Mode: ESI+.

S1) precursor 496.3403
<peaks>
m=86.0966 h=4
m=104.1070 h=21 C5H14NO+
m=124.9999 h=7 C2H6O4P+
m=184.0736 h=100 C5H15NO4P+
m=185.0763 h=7
m=258.1101 h=3
m=313.2744 h=5 C19H37O3+
m=478.3305 h=4
m=496.3401 h=17 C24H51NO7P+ (precursor)
</peaks>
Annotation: [M+H]+ of LPC 16:0, C24H50NO7P (rule-based lipid annotation). Branching and the place of the chain on the backbone are not determined. tR 423 s.

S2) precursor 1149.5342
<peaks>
m=141.0178 h=23 C6H5O4+
m=145.0502 h=11 C6H9O4+
m=159.0288 h=26 C6H7O5+
m=163.0609 h=10 C6H11O5+
m=177.0392 h=20 C6H9O6+
m=317.0510 h=10 C12H13O10+
m=335.0629 h=10
m=353.0719 h=22 C12H17O12+
m=409.3484 h=8 C29H45O+
m=425.3413 h=12 C29H45O2+
m=437.3420 h=50 C30H45O2+
m=438.3462 h=19
m=455.3529 h=100 C30H47O3+
m=456.3554 h=32
</peaks>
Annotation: The ion is C54H85O26+. tR 307 s.

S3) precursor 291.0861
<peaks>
m=119.0495 h=6 C8H7O+
m=123.0436 h=56 C7H7O2+
m=124.0468 h=5
m=127.0388 h=11 C6H7O3+
m=139.0384 h=100 C7H7O3+
m=140.0435 h=14
m=147.0429 h=37
m=161.0584 h=16
m=162.0634 h=7
m=165.0522 h=6
m=179.0700 h=9 C10H11O3+
m=189.0516 h=8
m=201.0070 h=13
m=207.0651 h=14 C11H11O4+ (C4H4O2 lost)
</peaks>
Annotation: Neutral formula C15H14O6 ([M+H]+); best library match epicatechin, SMILES OC1Cc2c(O)cc(O)cc2OC1c1ccc(O)c(O)c1. Alternative with the same formula: 3`,4,4`,5,7-Pentahydroxyflavan (Oc1cc(O)c2c(c1)OC(c1ccc(O)c(O)c1)CC2O). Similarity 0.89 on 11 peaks. tR 50 s.

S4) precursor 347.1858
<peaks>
m=131.0859 h=8 C10H11+
m=143.0854 h=7 C11H11+
m=145.1019 h=10 C11H13+
m=183.1161 h=10 C14H15+
m=197.1320 h=7 C15H17+
m=211.1477 h=9 C16H19+
m=237.1270 h=8 C17H17O+
m=237.1633 h=8 C18H21+
m=239.1799 h=13 C18H23+
m=267.1743 h=67 C19H23O+ (CH4O4 lost)
m=268.1775 h=14
m=283.1689 h=33 C19H23O2+ (CH2O2 + H2O lost)
m=285.1852 h=100 C19H25O2+ (CH2O3 lost)
m=286.1871 h=17
</peaks>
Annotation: The ion is C20H27O5+. tR 220 s.

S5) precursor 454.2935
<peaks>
m=155.0087 h=2
m=239.2359 h=2
m=282.2768 h=11
m=283.2826 h=4
m=313.2117 h=4
m=313.2745 h=100 C19H37O3+
m=314.2782 h=20
m=315.2771 h=4
</peaks>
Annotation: LPE 16:0, C21H44NO7P, [M+H]+; lysophosphatidylethanolamine by its class-specific fragments. The spectrum gives chain length, not branching or attachment site. tR 418 s.

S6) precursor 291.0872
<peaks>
m=119.0491 h=9 C8H7O+
m=123.0440 h=58 C7H7O2+
m=124.0476 h=4
m=137.0587 h=3
m=139.0395 h=100 C7H7O3+
m=140.0410 h=7
m=143.0499 h=6 C10H7O+
m=147.0446 h=30 C9H7O2+
m=161.0598 h=18 C10H9O2+
m=163.0411 h=3
m=165.0543 h=7 C9H9O3+
m=177.0522 h=3
m=179.0697 h=5 C10H11O3+
m=207.0643 h=12
</peaks>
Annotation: epicatechin, C15H14O6, [M+H]+, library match (level 2). SMILES Oc1cc(O)c2c(c1)OC(c1ccc(O)c(O)c1)C(O)C2 The isomer 3`,4,4`,5,7-Pentahydroxyflavan (Oc1cc(O)c2c(c1)OC(c1ccc(O)c(O)c1)CC2O) fits about as well. tR 105 s.

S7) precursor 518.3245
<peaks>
m=86.0963 h=3
m=104.1072 h=20 C5H14NO+
m=124.9994 h=6 C2H6O4P+
m=184.0737 h=100 C5H15NO4P+
m=185.0767 h=9
m=258.1094 h=3
m=335.2615 h=3
m=460.2147 h=4
m=500.3125 h=4
m=518.3230 h=20 C26H49NO7P+ (precursor)
</peaks>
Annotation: [M+H]+ of LPC 18:3, C26H48NO7P (rule-based lipid annotation). The chain is known only by its carbons and double bonds. tR 394 s.

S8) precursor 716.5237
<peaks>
m=95.0856 h=4 C7H11+
m=184.0734 h=4
m=239.2372 h=7 C16H31O+
m=263.2365 h=6 C18H31O+
m=306.2773 h=5
m=313.2721 h=5
m=337.2716 h=3
m=573.4968 h=5
m=575.4330 h=5
m=575.5036 h=100 C37H67O4+
m=576.5057 h=42
m=577.5110 h=14
m=578.5222 h=4
m=603.5294 h=4
</peaks>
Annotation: phosphatidylethanolamine; PE 34:2; C39H74NO8P; [M+H]+. tR 564 s.

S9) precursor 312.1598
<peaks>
m=103.0535 h=7 C8H7+
m=112.0771 h=8
m=131.0493 h=16 C9H7O+
m=138.0920 h=8 C8H12NO+
m=141.0697 h=77 C11H9+
m=142.0733 h=8
m=149.0596 h=5 C9H9O2+
m=161.0581 h=6
m=169.0655 h=100 C12H9O+
m=170.0689 h=15
m=197.0599 h=29 C13H9O2+
m=199.0755 h=24 C13H11O2+
m=227.0709 h=45 C14H11O3+ (C5H11N lost)
m=228.0729 h=7
</peaks>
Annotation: The ion is C19H22NO3+. tR 394 s.

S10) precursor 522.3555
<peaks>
m=86.0967 h=4
m=104.1071 h=23 C5H14NO+
m=125.0003 h=6 C2H6O4P+
m=184.0734 h=100 C5H15NO4P+
m=185.0772 h=6
m=258.1098 h=3
m=339.2893 h=4 C21H39O3+
m=504.3463 h=5 C26H51NO6P+ (H2O lost)
m=522.3558 h=20 C26H53NO7P+ (precursor)
</peaks>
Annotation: Level 3: LPC 18:1 | C26H52NO7P | [M+H]+. The chain is known only by its carbons and double bonds. tR 433 s.

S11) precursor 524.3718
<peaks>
m=86.0966 h=3
m=104.1071 h=22 C5H14NO+
m=124.9996 h=5 C2H6O4P+
m=184.0736 h=100 C5H15NO4P+
m=185.0767 h=6
m=258.1111 h=3
m=341.3067 h=5 C21H41O3+
m=506.3604 h=6 C26H53NO6P+ (H2O lost)
m=507.3647 h=2
m=524.3721 h=28 C26H55NO7P+ (precursor)
</peaks>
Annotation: Fragments are those of a lysophosphatidylcholine. Mass fits LPC 18:0, C26H54NO7P, as [M+H]+. tR 459 s.

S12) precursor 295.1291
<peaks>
m=79.0542 h=6 C6H7+
m=84.0450 h=28 C4H6NO+
m=102.0561 h=2
m=103.0527 h=3
m=106.0654 h=6 C7H8N+
m=107.0491 h=100 C7H7O+
m=108.0526 h=9
m=130.0496 h=38 C5H8NO3+
m=131.0492 h=25 C9H7O+
m=132.0531 h=3
m=148.0754 h=3
m=149.0598 h=26 C9H9O2+
m=166.0869 h=4
</peaks>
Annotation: The ion is C14H19N2O5+. tR 79 s.

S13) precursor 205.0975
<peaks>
m=115.0545 h=18 C9H7+ (C2H6N2O2 lost)
m=117.0588 h=10
m=118.0653 h=90 C8H8N+ (*c1c[nH]c2ccccc12)
m=119.0683 h=6
m=130.0655 h=19 C9H8N+ indolylmethyl (quinolinium)
m=132.0809 h=30 C9H10N+ (*Cc1c[nH]c2ccccc12)
m=142.0653 h=24 C10H8N+ (CH5NO2 lost)
m=143.0730 h=47 C10H9N+•
m=144.0805 h=47 C10H10N+ (CH3NO2 lost)
m=146.0602 h=100 C9H8NO+ (C2H5NO lost)
m=147.0634 h=7
m=159.0918 h=15 C10H11N2+ tryptophan immonium
m=170.0605 h=17 C11H8NO+ (H2O + NH3 lost)
m=188.0709 h=17 C11H10NO2+ (NH3 lost)
</peaks>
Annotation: C11H12N2O2, seen as [M+H]+. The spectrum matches Tryptophan, O=C(O)C(N)Cc1c[nH]c2ccccc12 (MSI level 2). A positional isomer or stereoisomer could give the same spectrum. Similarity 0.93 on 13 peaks. tR 56 s.

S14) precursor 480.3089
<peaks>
m=83.0870 h=3
m=97.1020 h=4
m=98.9846 h=5 H4O4P+
m=149.1377 h=4
m=151.1536 h=3
m=155.0110 h=9 C3H8O5P+
m=308.2940 h=20 C20H38NO+
m=309.2999 h=8
m=313.2731 h=56 C19H37O3+
m=339.2892 h=100 C21H39O3+
m=340.2956 h=27
m=341.2962 h=3
</peaks>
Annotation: Lipid: LPE 18:1 (C23H46NO7P, [M+H]+). tR 428 s.

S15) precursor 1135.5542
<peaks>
m=141.0182 h=8 C6H5O4+
m=145.0495 h=18 C6H9O4+
m=159.0289 h=6 C6H7O5+
m=163.0604 h=21 C6H11O5+
m=321.0820 h=17 C12H17O10+
m=325.1137 h=7 C12H21O10+
m=339.0925 h=8 C12H19O11+
m=397.3105 h=8 C27H41O2+
m=409.3476 h=7 C29H45O+
m=425.3419 h=10 C29H45O2+
m=437.3421 h=45 C30H45O2+
m=438.3457 h=13
m=455.3527 h=100 C30H47O3+
m=456.3561 h=32
</peaks>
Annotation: C54H87O25+; most likely C54H86O25 as [M+H]+. No structure assigned. tR 309 s.

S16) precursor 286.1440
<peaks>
m=112.0764 h=3 C6H10NO+ (*C(=O)N1CCCCC1)
m=115.0542 h=21 C9H7+
m=135.0439 h=36 C8H7O2+
m=136.0470 h=3
m=143.0490 h=25 C10H7O+
m=144.0530 h=3
m=151.0992 h=5
m=159.0441 h=5 C10H7O2+
m=171.0444 h=23 C11H7O2+
m=172.0476 h=3
m=173.0597 h=9 C11H9O2+ (*C=CC=Cc1ccc2c(c1)OCO2)
m=201.0548 h=100 C12H9O3+ (*C(=O)C=CC=Cc1ccc2c(c1)OCO2)
m=202.0585 h=13
m=286.1442 h=14 C17H20NO3+ (precursor)
</peaks>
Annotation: Neutral formula C17H19NO3 ([M+H]+); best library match Piperine, SMILES O=C(C=CC=Cc1ccc2c(c1)OCO2)N1CCCCC1. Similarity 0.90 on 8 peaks. tR 364 s.

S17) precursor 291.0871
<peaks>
m=111.0430 h=3
m=119.0490 h=7 C8H7O+
m=123.0439 h=62 C7H7O2+
m=124.0483 h=5
m=139.0385 h=100 C7H7O3+
m=140.0414 h=9
m=143.0485 h=4 C10H7O+
m=147.0439 h=27 C9H7O2+
m=161.0587 h=18
m=165.0559 h=7
m=177.0528 h=3
m=179.0702 h=9 C10H11O3+
m=189.0554 h=5 C11H9O3+
m=207.0659 h=13 C11H11O4+ (C4H4O2 lost)
</peaks>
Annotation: Putatively epicatechin (C15H14O6, [M+H]+): Oc1cc(O)c2c(c1)OC(c1ccc(O)c(O)c1)C(O)C2 Alternative with the same formula: 3`,4,4`,5,7-Pentahydroxyflavan (Oc1cc(O)c2c(c1)OC(c1ccc(O)c(O)c1)CC2O). tR 187 s.

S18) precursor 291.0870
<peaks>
m=119.0484 h=6 C8H7O+
m=123.0438 h=52 C7H7O2+
m=124.0458 h=6
m=139.0390 h=100 C7H7O3+
m=140.0422 h=7
m=143.0488 h=5 C10H7O+
m=147.0438 h=27 C9H7O2+
m=148.0490 h=5
m=151.0396 h=3 C8H7O3+
m=151.0758 h=4
m=161.0611 h=16
m=165.0540 h=7 C9H9O3+
m=179.0711 h=8 C10H11O3+
m=207.0655 h=17 C11H11O4+ (C4H4O2 lost)
</peaks>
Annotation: Level 2: epicatechin | C15H14O6 | [M+H]+ | c1cc(O)c(O)cc1C1Oc2cc(O)cc(O)c2CC1O Could also be 3`,4,4`,5,7-Pentahydroxyflavan (Oc1cc(O)c2c(c1)OC(c1ccc(O)c(O)c1)CC2O). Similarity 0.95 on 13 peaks. tR 186 s.

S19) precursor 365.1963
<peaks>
m=131.0842 h=10
m=145.1013 h=11 C11H13+
m=157.1015 h=14 C12H13+
m=183.1161 h=10 C14H15+
m=185.1323 h=11 C14H17+
m=195.1180 h=16 C15H15+
m=237.1640 h=31 C18H21+
m=239.1791 h=16 C18H23+
m=255.1749 h=16 C18H23O+
m=265.1581 h=10 C19H21O+
m=267.1727 h=11
m=283.1691 h=100 C19H23O2+ (CH6O4 lost)
m=284.1736 h=15
m=285.1839 h=35 C19H25O2+ (CH4O4 lost)
</peaks>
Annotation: C20H29O6+; most likely C20H28O6 as [M+H]+. No structure assigned. tR 219 s.

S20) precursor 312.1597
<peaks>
m=103.0524 h=5
m=112.0771 h=8
m=115.0546 h=3
m=131.0491 h=18 C9H7O+
m=141.0696 h=80 C11H9+
m=142.0746 h=10
m=161.0595 h=4
m=169.0651 h=100 C12H9O+
m=170.0692 h=10
m=197.0603 h=24 C13H9O2+
m=199.0755 h=24 C13H11O2+
m=227.0713 h=45 C14H11O3+ (C5H11N lost)
m=228.0732 h=5
m=312.1638 h=3
</peaks>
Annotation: The ion is C19H22NO3+. tR 399 s.

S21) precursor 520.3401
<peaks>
m=86.0967 h=4
m=104.1070 h=23 C5H14NO+
m=124.9994 h=6 C2H6O4P+
m=184.0734 h=100 C5H15NO4P+
m=185.0771 h=6
m=258.1090 h=3
m=337.2741 h=4
m=502.3300 h=4
m=520.3400 h=18 C26H51NO7P+ (precursor)
</peaks>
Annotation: lysophosphatidylcholine; LPC 18:2; C26H50NO7P; [M+H]+. tR 412 s.

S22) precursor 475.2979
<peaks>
m=147.1102 h=4
m=184.0721 h=3
m=251.0464 h=76 C12H12O4P+
m=252.0524 h=10
m=307.0611 h=4
m=307.1091 h=87 C16H20O4P+
m=308.1123 h=21
m=363.1313 h=7
m=363.1729 h=100 C20H28O4P+
m=364.1761 h=25
m=365.1839 h=3
m=419.2319 h=10
</peaks>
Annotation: C28H44O4P+; most likely C28H43O4P as [M+H]+. No structure assigned. tR 502 s.
Chance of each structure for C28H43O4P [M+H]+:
- 30% bis(2,4-ditert-butylphenyl) hydrogen phosphate, CC(C)(C)c1ccc(OP(=O)(O)Oc2ccc(C(C)(C)C)cc2C(C)(C)C)c(C(C)(C)C)c1
- 7% bis(2,6-ditert-butylphenyl) hydrogen phosphate, CC(C)(C)c1cccc(C(C)(C)C)c1OP(=O)(O)Oc1c(C(C)(C)C)cccc1C(C)(C)C
- 4% CC(C)(C)CC(C)(C)c1ccc(OP(=O)(O)Oc2ccc(C(C)(C)CC(C)(C)C)cc2)cc1
- 3% bis(3,5-ditert-butylphenyl) hydrogen phosphate, CC(C)(C)c1cc(OP(=O)(O)Oc2cc(C(C)(C)C)cc(C(C)(C)C)c2)cc(C(C)(C)C)c1
- 56% none of these

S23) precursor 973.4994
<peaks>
m=141.0183 h=100 C6H5O4+
m=145.0497 h=16 C6H9O4+
m=159.0292 h=90 C6H7O5+
m=163.0597 h=14 C6H11O5+
m=177.0395 h=67 C6H9O6+
m=261.0605 h=10 C10H13O8+
m=317.0509 h=26 C12H13O10+
m=335.0602 h=24 C12H15O11+
m=353.0722 h=41 C12H17O12+
m=405.3521 h=11 C30H45+
m=423.3627 h=70 C30H47O+
m=424.3661 h=22
m=441.3729 h=35 C30H49O2+
m=442.3755 h=10
</peaks>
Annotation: C48H77O20+; most likely C48H76O20 as [M+H]+. No structure assigned. tR 335 s.

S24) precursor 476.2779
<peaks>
m=81.0705 h=5 C6H9+
m=93.0698 h=5 C7H9+
m=98.9836 h=5 H4O4P+
m=107.0853 h=7 C8H11+
m=121.1001 h=8
m=123.1168 h=5 C9H15+
m=133.1035 h=5
m=135.1149 h=7
m=173.0222 h=6
m=261.2203 h=7
m=304.2638 h=25 C20H34NO+
m=305.2647 h=6
m=335.2582 h=100 C21H35O3+
m=336.2628 h=26
</peaks>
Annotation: Fragments are those of a lysophosphatidylethanolamine. Mass fits LPE 18:3, C23H42NO7P, as [M+H]+. tR 390 s.

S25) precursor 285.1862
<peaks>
m=105.0704 h=39 C8H9+
m=131.0856 h=35 C10H11+
m=143.0855 h=26 C11H11+
m=145.1009 h=56 C11H13+
m=155.0842 h=34
m=157.1029 h=27
m=159.1162 h=24 C12H15+
m=169.1020 h=44 C13H13+
m=183.1169 h=100 C14H15+
m=197.1316 h=45
m=211.1480 h=43 C16H19+ (C3H6O2 lost)
m=229.1216 h=30 C15H17O2+ (C4H8 lost)
m=239.1794 h=90 C18H23+ (CH2O2 lost)
m=285.1850 h=44 C19H25O2+ (precursor)
</peaks>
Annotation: The ion is C19H25O2+. tR 226 s.

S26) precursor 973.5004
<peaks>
m=141.0182 h=84 C6H5O4+
m=145.0499 h=12 C6H9O4+
m=159.0290 h=77 C6H7O5+
m=177.0396 h=55 C6H9O6+
m=203.1797 h=15 C15H23+
m=217.1957 h=13 C16H25+
m=317.0503 h=21 C12H13O10+
m=335.0612 h=18 C12H15O11+
m=353.0726 h=35 C12H17O12+
m=405.3520 h=13 C30H45+
m=423.3627 h=100 C30H47O+
m=424.3665 h=33
m=441.3731 h=90 C30H49O2+
m=442.3769 h=29
</peaks>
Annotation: C48H77O20+; most likely C48H76O20 as [M+H]+. No structure assigned. tR 340 s.

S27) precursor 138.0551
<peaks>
m=65.0391 h=2 C5H5+ (C2H3NO2 lost)
m=78.0352 h=4
m=79.0418 h=5 C5H5N+•
m=92.0496 h=23 C6H6N+ (CH2O2 lost)
m=93.0573 h=11 C6H7N+•
m=94.0652 h=37 C6H8N+ (CO2 lost)
m=95.0678 h=1
m=96.0451 h=8 C5H6NO+ (C2H2O lost)
m=110.0601 h=20 C6H8NO+ (CO lost)
m=111.0621 h=2
m=119.0360 h=2
m=136.0392 h=2
m=136.0614 h=2
m=138.0549 h=100 C7H8NO2+ (precursor)
</peaks>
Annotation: The ion is C7H8NO2+. tR 18 s.

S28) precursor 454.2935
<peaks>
m=109.1017 h=5 C8H13+
m=189.1630 h=5 C14H21+
m=219.0194 h=7
m=237.0277 h=8
m=239.2375 h=6 C16H31O+
m=257.2489 h=7
m=261.0256 h=5
m=275.2524 h=4
m=279.0392 h=24
m=282.2755 h=9
m=313.2746 h=100 C19H37O3+
m=314.2773 h=24
m=315.2787 h=3
m=335.0255 h=11
</peaks>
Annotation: [M+H]+ of LPE 16:0, C21H44NO7P (rule-based lipid annotation). tR 413 s.

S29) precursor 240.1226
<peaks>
m=125.0468 h=5
m=126.0551 h=48 C6H8NO2+
m=138.0544 h=10 C7H8NO2+
m=166.0890 h=4
m=194.1179 h=100 C11H16NO2+ (CH2O2 lost)
m=195.1223 h=9
m=240.1233 h=24 C12H18NO4+ (precursor)
</peaks>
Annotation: C12H18NO4+; most likely C12H17NO4 as [M+H]+. No structure assigned. tR 186 s.
Chance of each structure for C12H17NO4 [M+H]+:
- 14% Cc1c(O)c(=O)ccn1C(CC(C)C)C(=O)O
- 10% Cc1cc(O)cc(=O)n1C(CC(C)C)C(=O)O
- 4% CCC(C)C(C(=O)O)n1ccc(=O)c(O)c1C
- 72% none of these

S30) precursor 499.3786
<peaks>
m=121.1018 h=8 C9H13+
m=135.1161 h=10 C10H15+
m=147.1171 h=8 C11H15+
m=149.1318 h=9 C11H17+
m=163.1472 h=9
m=189.1650 h=29
m=191.1799 h=100 C14H23+
m=192.1823 h=11
m=203.1799 h=93 C15H23+
m=204.1835 h=21
m=205.1947 h=13 C15H25+
m=217.1946 h=10 C16H25+
m=249.1850 h=33 C16H25O2+
m=439.3608 h=17
</peaks>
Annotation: The ion is C32H51O4+. Likely class: Prenol lipids. tR 556 s.

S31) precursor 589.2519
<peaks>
m=84.0444 h=5 C4H6NO+
m=106.0661 h=3
m=107.0495 h=6 C7H7O+
m=130.0489 h=18
m=149.0614 h=38
m=150.0626 h=4
m=166.0864 h=35 C9H12NO2+
m=167.0932 h=3
m=232.0994 h=3
m=278.1020 h=15 C14H16NO5+
m=295.1287 h=100 C14H19N2O5+
m=296.1350 h=13
m=351.0891 h=4
</peaks>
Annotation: The ion is C28H37N4O10+. tR 82 s.

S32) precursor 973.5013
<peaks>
m=141.0183 h=80 C6H5O4+
m=159.0288 h=74 C6H7O5+
m=177.0398 h=57 C6H9O6+
m=203.1795 h=13 C15H23+
m=217.1957 h=12 C16H25+
m=317.0507 h=24 C12H13O10+
m=335.0619 h=20 C12H15O11+
m=353.0721 h=40 C12H17O12+
m=405.3519 h=12 C30H45+
m=423.3625 h=100 C30H47O+
m=424.3661 h=33
m=441.3733 h=95 C30H49O2+
m=442.3766 h=30
m=599.3932 h=12 C36H55O7+
</peaks>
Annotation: C48H77O20+; most likely C48H76O20 as [M+H]+. No structure assigned. tR 338 s.

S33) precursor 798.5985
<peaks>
m=184.0735 h=100 C5H15NO4P+
m=185.0773 h=6
m=195.0027 h=3
m=335.2538 h=2
m=657.5826 h=32 C43H77O4+
m=658.5839 h=16
m=659.6004 h=6 C43H79O4+
m=660.6023 h=3
m=778.5390 h=10
m=779.5388 h=7
m=796.5380 h=3
</peaks>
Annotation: Level 4: C45H85NO8P+. tR 530 s.

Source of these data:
Source given for the study: food metagenome
MS platform: maXis
Method: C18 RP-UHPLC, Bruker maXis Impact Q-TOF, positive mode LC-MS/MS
Material: food and beverage
Extract: ethanol
Data set: Global Foodomics dataset 3500
